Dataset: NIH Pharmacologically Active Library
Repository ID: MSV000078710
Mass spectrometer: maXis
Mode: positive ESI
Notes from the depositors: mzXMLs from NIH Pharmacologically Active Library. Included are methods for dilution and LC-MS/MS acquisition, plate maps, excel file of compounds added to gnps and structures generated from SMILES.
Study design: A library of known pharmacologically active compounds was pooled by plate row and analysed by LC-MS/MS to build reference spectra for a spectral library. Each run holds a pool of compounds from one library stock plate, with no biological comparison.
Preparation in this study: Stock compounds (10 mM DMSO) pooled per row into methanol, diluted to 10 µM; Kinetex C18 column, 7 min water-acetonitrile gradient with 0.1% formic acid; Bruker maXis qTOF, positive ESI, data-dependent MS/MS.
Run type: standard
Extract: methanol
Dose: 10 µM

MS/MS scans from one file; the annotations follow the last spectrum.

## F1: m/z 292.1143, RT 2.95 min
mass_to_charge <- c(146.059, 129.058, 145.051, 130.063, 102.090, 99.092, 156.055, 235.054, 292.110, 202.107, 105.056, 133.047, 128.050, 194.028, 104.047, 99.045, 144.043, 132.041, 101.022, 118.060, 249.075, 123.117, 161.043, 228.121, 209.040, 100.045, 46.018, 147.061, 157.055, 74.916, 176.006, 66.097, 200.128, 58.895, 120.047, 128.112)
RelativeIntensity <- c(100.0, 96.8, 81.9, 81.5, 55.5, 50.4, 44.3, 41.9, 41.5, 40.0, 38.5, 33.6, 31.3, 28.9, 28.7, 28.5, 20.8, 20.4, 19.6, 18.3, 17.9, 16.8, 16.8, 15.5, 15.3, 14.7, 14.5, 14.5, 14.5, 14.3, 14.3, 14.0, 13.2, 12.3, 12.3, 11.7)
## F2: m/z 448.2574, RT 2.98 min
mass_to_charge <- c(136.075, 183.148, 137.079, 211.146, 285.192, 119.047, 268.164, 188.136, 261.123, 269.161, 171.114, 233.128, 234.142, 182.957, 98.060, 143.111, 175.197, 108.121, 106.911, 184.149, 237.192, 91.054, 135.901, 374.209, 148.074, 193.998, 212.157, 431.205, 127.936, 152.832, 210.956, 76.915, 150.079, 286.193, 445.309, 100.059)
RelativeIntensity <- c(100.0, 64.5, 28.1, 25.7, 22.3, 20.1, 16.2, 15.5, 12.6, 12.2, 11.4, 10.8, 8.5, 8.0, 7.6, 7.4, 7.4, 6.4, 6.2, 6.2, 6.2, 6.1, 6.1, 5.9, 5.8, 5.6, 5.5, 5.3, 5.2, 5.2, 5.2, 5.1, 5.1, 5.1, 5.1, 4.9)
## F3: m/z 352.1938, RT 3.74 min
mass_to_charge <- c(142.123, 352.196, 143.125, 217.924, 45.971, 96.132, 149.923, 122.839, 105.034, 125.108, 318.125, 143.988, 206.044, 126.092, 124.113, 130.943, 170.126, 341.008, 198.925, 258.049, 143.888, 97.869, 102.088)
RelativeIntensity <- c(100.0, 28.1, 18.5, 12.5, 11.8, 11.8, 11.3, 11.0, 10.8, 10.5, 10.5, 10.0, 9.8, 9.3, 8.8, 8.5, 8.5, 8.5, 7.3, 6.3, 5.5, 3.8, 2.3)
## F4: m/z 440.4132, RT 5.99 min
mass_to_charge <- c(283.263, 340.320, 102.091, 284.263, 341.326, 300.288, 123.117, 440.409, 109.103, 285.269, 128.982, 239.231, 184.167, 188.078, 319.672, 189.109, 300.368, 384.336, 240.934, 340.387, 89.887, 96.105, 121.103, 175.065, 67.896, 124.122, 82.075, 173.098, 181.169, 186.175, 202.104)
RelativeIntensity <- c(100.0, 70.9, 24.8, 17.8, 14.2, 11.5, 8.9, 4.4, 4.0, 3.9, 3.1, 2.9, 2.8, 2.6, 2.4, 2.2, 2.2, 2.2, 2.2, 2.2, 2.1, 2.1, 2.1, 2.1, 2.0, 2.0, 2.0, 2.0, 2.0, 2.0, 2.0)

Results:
F1 (292.1143): [M+H]+ of C14H17N3O2S: 5-[(2-methylpiperazin-1-yl)sulfonyl]isoquinoline, CC1CNCCN1S(=O)(=O)c1cccc2cnccc12, or an isomer much like it.
Fragment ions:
  m/z 99.045 C5H7O2+
  m/z 99.092 C5H11N2+
  m/z 102.090 C5H12NO+
  m/z 104.047 C7H6N+
  m/z 118.060 C3H8N3O2+
  m/z 120.047 C4H10NOS+
  m/z 123.117 C9H15+
  m/z 128.050 C9H6N+
  m/z 130.063 C9H8N+
  m/z 144.043 C9H6NO+
  m/z 146.059 C9H8NO+
  m/z 156.055 C9H6N3+
  m/z 161.043 C10H9S+
  m/z 194.028 C9H8NO2S+
  m/z 235.054 C11H11N2O2S+
  m/z 292.110 C14H18N3O2S+ (precursor)
Structure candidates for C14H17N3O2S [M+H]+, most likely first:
  0.32 5-[(2-methylpiperazin-1-yl)sulfonyl]isoquinoline, CC1CNCCN1S(=O)(=O)c1cccc2cnccc12
  0.12 Fasudil, O=S(=O)(c1cccc2cnccc12)N1CCCNCC1
  0.56 something else
F2 (448.2574): Ion C22H34N5O5+, likely [M+H]+ of C22H33N5O5; structure open.
Fragment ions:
  m/z 91.054 C7H7+
  m/z 98.060 C5H8NO+
  m/z 119.047 C3H7N2O3+
  m/z 136.075 C8H10NO+
  m/z 148.074 C9H10NO+
  m/z 171.114 C13H15+
  m/z 183.148 C10H19N2O+
  m/z 233.128 C13H17N2O2+
  m/z 234.142 C9H20N3O4+
  m/z 237.192 C9H25N4O3+
  m/z 261.123 C14H17N2O3+
  m/z 374.209 C20H28N3O4+
Structure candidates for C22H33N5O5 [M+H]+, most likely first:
  0.17 CC(C)CC(NC(=O)C1CCCN1C(=O)C(N)Cc1ccc(O)cc1)C(=O)NCC(N)=O
  0.09 Tyrosyl-prolyl-leucyl-glycinamide, CCCCC(NC(=O)C1CCCN1C(=O)C(N)Cc1ccc(O)cc1)C(=O)NCC(N)=O
  0.74 something else
F3 (352.1938): Ion formula C22H26NO3+; adduct and structure open. Class: Benzene and substituted derivatives.
Fragment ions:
  m/z 105.034 C7H5O+
  m/z 124.113 C8H14N+
  m/z 126.092 C7H12NO+
  m/z 142.123 C8H16NO+
F4 (440.4132): Ion C27H54NO3+, likely [M+H]+ of C27H53NO3; structure open. Class: Fatty Acyls.
Fragment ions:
  m/z 102.091 C5H12NO+
  m/z 109.103 C8H13+
  m/z 123.117 C9H15+
  m/z 283.263 C18H35O2+
  m/z 300.288 C18H38NO2+
  m/z 340.320 C21H42NO2+
  m/z 440.409 C27H54NO3+ (precursor)
Structure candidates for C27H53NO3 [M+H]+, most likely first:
  0.21 CCCCCCCCCCCCCCCC(=O)OCCN1C(C)(C)CC(O)CC1(C)C (in silico)
  0.79 something else
